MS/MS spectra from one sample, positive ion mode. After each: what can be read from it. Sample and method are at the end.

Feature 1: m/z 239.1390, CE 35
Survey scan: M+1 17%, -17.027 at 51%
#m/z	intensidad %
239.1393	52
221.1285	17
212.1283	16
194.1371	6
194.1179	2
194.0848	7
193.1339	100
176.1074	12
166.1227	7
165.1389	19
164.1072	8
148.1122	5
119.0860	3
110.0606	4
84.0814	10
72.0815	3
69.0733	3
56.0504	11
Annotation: The ion is C12H19N2O3+. Class: Carboxylic acids and derivatives. Confidence 0.98. Retention 12.9 min.
Annotated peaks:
56.0504 = C3H6N+
84.0814 = C5H10N+
148.1122 = C10H14N+
164.1072 = C10H14NO+
165.1389 = C10H17N2+
166.1227 = C10H16NO+
176.1074 = C11H14NO+
193.1339 = C11H17N2O+
212.1283 = C11H18NO3+
221.1285 = C12H17N2O2+
239.1393 = C12H19N2O3+ (precursor)

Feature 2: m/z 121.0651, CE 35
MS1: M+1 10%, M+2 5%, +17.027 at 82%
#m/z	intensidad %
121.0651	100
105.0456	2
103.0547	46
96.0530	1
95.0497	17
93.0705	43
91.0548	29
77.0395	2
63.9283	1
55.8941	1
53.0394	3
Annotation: The ion is C8H9O+. Confidence 1.00. Retention 12.9 min.
Annotated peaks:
53.0394 = C4H5+
91.0548 = C7H7+
93.0705 = C7H9+
95.0497 = C6H7O+
103.0547 = C8H7+
121.0651 = C8H9O+ (precursor)

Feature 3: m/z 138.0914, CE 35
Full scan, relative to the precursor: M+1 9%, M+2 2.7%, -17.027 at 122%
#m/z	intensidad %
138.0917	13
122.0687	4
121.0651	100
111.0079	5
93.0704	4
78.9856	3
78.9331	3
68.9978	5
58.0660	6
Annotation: The ion is C8H12NO+. Confidence 1.00. Retention 12.9 min.
Annotated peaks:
58.0660 = C3H8N+
93.0704 = C7H9+
121.0651 = C8H9O+
138.0917 = C8H12NO+ (precursor)

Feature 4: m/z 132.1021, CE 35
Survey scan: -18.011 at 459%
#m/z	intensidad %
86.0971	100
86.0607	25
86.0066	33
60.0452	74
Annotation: Likely formula C6H13NO2 ([M+H]+, ion C6H14NO2+). Class: Carboxylic acids and derivatives. Confidence 1.00. Retention 13.0 min.
Possible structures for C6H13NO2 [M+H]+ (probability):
Leucine, CC(C)CC(N)C(=O)O (0.23)
2-(propylamino)propanoic acid, CCCNC(C)C(=O)O (0.04)
Isoleucine, CCC(C)C(N)C(=O)O (0.04)
something else (0.69)
Annotated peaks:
60.0452 = C2H6NO+
86.0607 = C4H8NO+
86.0971 = C5H12N+

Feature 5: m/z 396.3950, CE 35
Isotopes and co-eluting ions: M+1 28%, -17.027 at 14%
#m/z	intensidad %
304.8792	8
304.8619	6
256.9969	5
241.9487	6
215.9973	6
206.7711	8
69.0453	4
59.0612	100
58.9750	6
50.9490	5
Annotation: The ion is C24H50N3O+. This ion alone may not settle the call. Confidence 0.93. Retention 13.0 min.
Annotated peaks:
59.0612 = C2H7N2+
69.0453 = C3H5N2+

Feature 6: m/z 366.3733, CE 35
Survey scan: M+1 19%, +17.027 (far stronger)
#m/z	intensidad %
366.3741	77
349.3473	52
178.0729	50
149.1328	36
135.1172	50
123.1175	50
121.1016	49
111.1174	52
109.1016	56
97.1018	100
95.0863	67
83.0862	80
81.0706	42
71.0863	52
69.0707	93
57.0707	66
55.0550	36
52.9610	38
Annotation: The ion is C24H48NO+. Confidence 0.98. Retention 13.0 min.
Annotated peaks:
55.0550 = C4H7+
57.0707 = C4H9+
69.0707 = C5H9+
71.0863 = C5H11+
81.0706 = C6H9+
83.0862 = C6H11+
95.0863 = C7H11+
97.1018 = C7H13+
109.1016 = C8H13+
111.1174 = C8H15+
121.1016 = C9H13+
123.1175 = C9H15+
135.1172 = C10H15+
149.1328 = C11H17+
349.3473 = C24H45O+
366.3741 = C24H48NO+ (precursor)

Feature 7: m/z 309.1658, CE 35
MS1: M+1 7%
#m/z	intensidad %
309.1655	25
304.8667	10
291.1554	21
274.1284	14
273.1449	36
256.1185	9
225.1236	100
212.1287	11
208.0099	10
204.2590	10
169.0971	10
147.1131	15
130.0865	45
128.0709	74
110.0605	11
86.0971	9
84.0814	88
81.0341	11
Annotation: [M+H]+ of C12H24N2O7. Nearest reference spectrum fructosyl-lysine, N(CCCCC(N)C(=O)O)CC(=O)C(O)C(O)C(O)CO; the fit is partial, so an isomer is as likely. Retention 13.0 min.
Annotated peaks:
81.0341 = C5H5O+
84.0814 = C5H10N+
86.0971 = C5H12N+
110.0605 = C6H8NO+
128.0709 = C6H10NO2+
130.0865 = C6H12NO2+
147.1131 = C6H15N2O2+
212.1287 = C11H18NO3+
225.1236 = C11H17N2O3+
256.1185 = C12H18NO5+
273.1449 = C12H21N2O5+
291.1554 = C12H23N2O6+
309.1655 = C12H25N2O7+ (precursor)

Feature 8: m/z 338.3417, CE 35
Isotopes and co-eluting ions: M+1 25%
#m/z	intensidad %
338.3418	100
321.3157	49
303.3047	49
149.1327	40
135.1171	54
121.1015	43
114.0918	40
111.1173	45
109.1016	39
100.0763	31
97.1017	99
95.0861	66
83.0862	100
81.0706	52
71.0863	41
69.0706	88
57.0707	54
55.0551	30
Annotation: The ion is C22H44NO+. Confidence 1.00. Retention 13.0 min.
Annotated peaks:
55.0551 = C4H7+
57.0707 = C4H9+
69.0706 = C5H9+
71.0863 = C5H11+
81.0706 = C6H9+
83.0862 = C6H11+
95.0861 = C7H11+
97.1017 = C7H13+
100.0763 = C5H10NO+
109.1016 = C8H13+
111.1173 = C8H15+
114.0918 = C6H12NO+
121.1015 = C9H13+
135.1171 = C10H15+
149.1327 = C11H17+
303.3047 = C22H39+
321.3157 = C22H41O+
338.3418 = C22H44NO+ (precursor)

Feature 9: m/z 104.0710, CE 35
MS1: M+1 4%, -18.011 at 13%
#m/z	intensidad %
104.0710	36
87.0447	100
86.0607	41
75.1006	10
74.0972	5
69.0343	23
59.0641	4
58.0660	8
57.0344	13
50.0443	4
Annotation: Likely formula C4H9NO2 ([M+H]+, ion C4H10NO2+). Confidence 0.94. Retention 13.0 min.
Possible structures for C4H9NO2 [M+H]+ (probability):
gamma-Aminobutyric acid, NCCCC(=O)O (0.40)
something else (0.60)
Annotated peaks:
57.0344 = C3H5O+
58.0660 = C3H8N+
69.0343 = C4H5O+
86.0607 = C4H8NO+
87.0447 = C4H7O2+
104.0710 = C4H10NO2+ (precursor)

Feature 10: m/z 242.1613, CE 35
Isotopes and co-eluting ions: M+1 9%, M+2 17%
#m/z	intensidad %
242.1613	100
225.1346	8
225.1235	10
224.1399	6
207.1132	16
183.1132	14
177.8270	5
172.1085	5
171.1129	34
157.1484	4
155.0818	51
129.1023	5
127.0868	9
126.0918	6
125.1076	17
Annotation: Formula only (level 4): C10H19N5O2, [M+H]+. Retention 13.0 min.
Annotated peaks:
125.1076 = C7H13N2+
126.0918 = C7H12NO+
127.0868 = C6H11N2O+
129.1023 = C6H13N2O+
155.0818 = C7H11N2O2+
171.1129 = C8H15N2O2+
172.1085 = C7H14N3O2+
183.1132 = C9H15N2O2+
225.1346 = C10H17N4O2+
242.1613 = C10H20N5O2+ (precursor)

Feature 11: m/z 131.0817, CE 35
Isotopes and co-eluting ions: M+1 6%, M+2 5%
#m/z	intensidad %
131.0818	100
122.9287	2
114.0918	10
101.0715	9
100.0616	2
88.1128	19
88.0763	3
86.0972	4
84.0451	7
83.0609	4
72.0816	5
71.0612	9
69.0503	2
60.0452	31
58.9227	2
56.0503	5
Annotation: The ion is C5H11N2O2+. Confidence 0.94. Retention 13.0 min.
Annotated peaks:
56.0503 = C3H6N+
60.0452 = C2H6NO+
71.0612 = C3H7N2+
72.0816 = C4H10N+
83.0609 = C4H7N2+
84.0451 = C4H6NO+
88.0763 = C4H10NO+
101.0715 = C4H9N2O+
131.0818 = C5H11N2O2+ (precursor)

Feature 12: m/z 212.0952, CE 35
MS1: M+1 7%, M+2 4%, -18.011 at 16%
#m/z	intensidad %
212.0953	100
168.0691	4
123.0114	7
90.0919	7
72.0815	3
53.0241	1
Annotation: The ion is C7H18NO4S+. Confidence 1.00. Retention 13.0 min.
Annotated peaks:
72.0815 = C4H10N+
90.0919 = C4H12NO+
123.0114 = C3H7O3S+
168.0691 = C5H14NO3S+
212.0953 = C7H18NO4S+ (precursor)

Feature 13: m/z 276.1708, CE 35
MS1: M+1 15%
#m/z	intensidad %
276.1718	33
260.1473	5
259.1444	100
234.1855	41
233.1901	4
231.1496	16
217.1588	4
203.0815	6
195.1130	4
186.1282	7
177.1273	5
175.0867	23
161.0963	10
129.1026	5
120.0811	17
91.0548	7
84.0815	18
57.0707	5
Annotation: The ion is C15H22N3O2+. Confidence 0.98. Retention 13.0 min.
Annotated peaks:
57.0707 = C4H9+
84.0815 = C5H10N+
91.0548 = C7H7+
120.0811 = C8H10N+
129.1026 = C6H13N2O+
161.0963 = C11H13O+
175.0867 = C10H11N2O+
177.1273 = C12H17O+
186.1282 = C13H16N+
203.0815 = C11H11N2O2+
231.1496 = C14H19N2O+
259.1444 = C15H19N2O2+
276.1718 = C15H22N3O2+ (precursor)

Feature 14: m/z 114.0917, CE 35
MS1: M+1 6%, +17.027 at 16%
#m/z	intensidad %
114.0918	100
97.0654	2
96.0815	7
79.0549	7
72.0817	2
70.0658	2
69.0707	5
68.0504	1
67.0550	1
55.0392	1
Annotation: The ion is C6H12NO+. Confidence 1.00. Retention 13.0 min.
Annotated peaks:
67.0550 = C5H7+
68.0504 = C4H6N+
69.0707 = C5H9+
70.0658 = C4H8N+
72.0817 = C4H10N+
79.0549 = C6H7+
96.0815 = C6H10N+
97.0654 = C6H9O+
114.0918 = C6H12NO+ (precursor)

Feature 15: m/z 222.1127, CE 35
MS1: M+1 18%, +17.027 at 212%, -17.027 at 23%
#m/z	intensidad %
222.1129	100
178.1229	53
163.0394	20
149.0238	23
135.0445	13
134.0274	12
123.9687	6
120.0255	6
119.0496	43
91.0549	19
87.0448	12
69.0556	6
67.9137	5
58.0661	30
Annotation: The ion is C12H16NO3+. Confidence 1.00. Retention 13.0 min.
Possible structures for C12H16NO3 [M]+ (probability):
C[N+](C)(C)CC(=O)c1ccc(C(=O)O)cc1 (in silico) (0.09)
C[N+](C)(C)C(C(=O)O)C(=O)c1ccccc1 (in silico) (0.07)
something else (0.84)
Annotated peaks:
58.0661 = C3H8N+
87.0448 = C4H7O2+
91.0549 = C7H7+
119.0496 = C8H7O+
135.0445 = C8H7O2+
149.0238 = C8H5O3+
163.0394 = C9H7O3+
178.1229 = C11H16NO+
222.1129 = C12H16NO3+ (precursor)

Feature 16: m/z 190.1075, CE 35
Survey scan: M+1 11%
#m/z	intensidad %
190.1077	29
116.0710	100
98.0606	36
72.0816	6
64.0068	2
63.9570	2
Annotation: The ion is C8H16NO4+. Confidence 1.00. Retention 13.0 min.
Annotated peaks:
72.0816 = C4H10N+
98.0606 = C5H8NO+
116.0710 = C5H10NO2+
190.1077 = C8H16NO4+ (precursor)

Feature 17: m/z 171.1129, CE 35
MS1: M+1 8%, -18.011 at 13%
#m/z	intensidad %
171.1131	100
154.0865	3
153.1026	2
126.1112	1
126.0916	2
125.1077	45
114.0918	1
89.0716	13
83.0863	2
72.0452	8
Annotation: The ion is C8H15N2O2+. Confidence 0.99. Retention 13.1 min.
Annotated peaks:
72.0452 = C3H6NO+
83.0863 = C6H11+
89.0716 = C3H9N2O+
125.1077 = C7H13N2+
126.0916 = C7H12NO+
153.1026 = C8H13N2O+
154.0865 = C8H12NO2+
171.1131 = C8H15N2O2+ (precursor)

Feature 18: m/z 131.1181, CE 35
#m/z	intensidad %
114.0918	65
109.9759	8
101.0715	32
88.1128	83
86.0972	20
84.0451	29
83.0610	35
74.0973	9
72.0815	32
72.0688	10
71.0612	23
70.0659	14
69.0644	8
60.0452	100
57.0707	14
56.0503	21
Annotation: Likely formula C6H14N2O ([M+H]+, ion C6H15N2O+). Confidence 0.97. Retention 13.1 min.
Possible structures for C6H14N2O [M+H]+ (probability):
N-acetylputrescine, CC(=O)NCCCCN (0.27)
something else (0.73)
Annotated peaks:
56.0503 = C3H6N+
57.0707 = C4H9+
60.0452 = C2H6NO+
70.0659 = C4H8N+
71.0612 = C3H7N2+
72.0815 = C4H10N+
74.0973 = C4H12N+
83.0610 = C4H7N2+
86.0972 = C5H12N+
88.1128 = C5H14N+
101.0715 = C4H9N2O+
114.0918 = C6H12NO+

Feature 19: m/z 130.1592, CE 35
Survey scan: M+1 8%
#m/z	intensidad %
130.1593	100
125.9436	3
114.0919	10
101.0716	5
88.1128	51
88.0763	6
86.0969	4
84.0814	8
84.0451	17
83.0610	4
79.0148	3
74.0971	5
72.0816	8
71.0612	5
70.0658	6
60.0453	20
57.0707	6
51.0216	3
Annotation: The ion is C8H20N+. Class: Organonitrogen compounds. Confidence 0.97. Retention 13.1 min.
Annotated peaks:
57.0707 = C4H9+
72.0816 = C4H10N+
74.0971 = C4H12N+
86.0969 = C5H12N+
88.1128 = C5H14N+
130.1593 = C8H20N+ (precursor)

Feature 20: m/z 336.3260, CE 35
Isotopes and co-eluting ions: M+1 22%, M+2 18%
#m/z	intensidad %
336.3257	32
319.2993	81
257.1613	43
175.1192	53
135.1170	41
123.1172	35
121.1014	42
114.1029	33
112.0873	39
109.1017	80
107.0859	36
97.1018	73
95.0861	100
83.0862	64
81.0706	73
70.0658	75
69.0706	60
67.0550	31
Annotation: The ion is C22H42NO+. Confidence 0.94. Retention 13.1 min.
Annotated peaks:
67.0550 = C5H7+
69.0706 = C5H9+
70.0658 = C4H8N+
81.0706 = C6H9+
83.0862 = C6H11+
95.0861 = C7H11+
97.1018 = C7H13+
107.0859 = C8H11+
109.1017 = C8H13+
121.1014 = C9H13+
123.1172 = C9H15+
135.1170 = C10H15+
336.3257 = C22H42NO+ (precursor)

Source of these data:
Source: Bacteroides fragilis
Instrument: Thermo Q-Exactive HF
Study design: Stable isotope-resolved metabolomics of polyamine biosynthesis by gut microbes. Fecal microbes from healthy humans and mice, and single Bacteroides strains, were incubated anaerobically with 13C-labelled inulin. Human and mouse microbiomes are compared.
Treatment: 13C-labelled inulin tracer
Time: 24 h
Material: microbial cells
Strain: ATCC 25285
Method: HILIC-HRMS
Project: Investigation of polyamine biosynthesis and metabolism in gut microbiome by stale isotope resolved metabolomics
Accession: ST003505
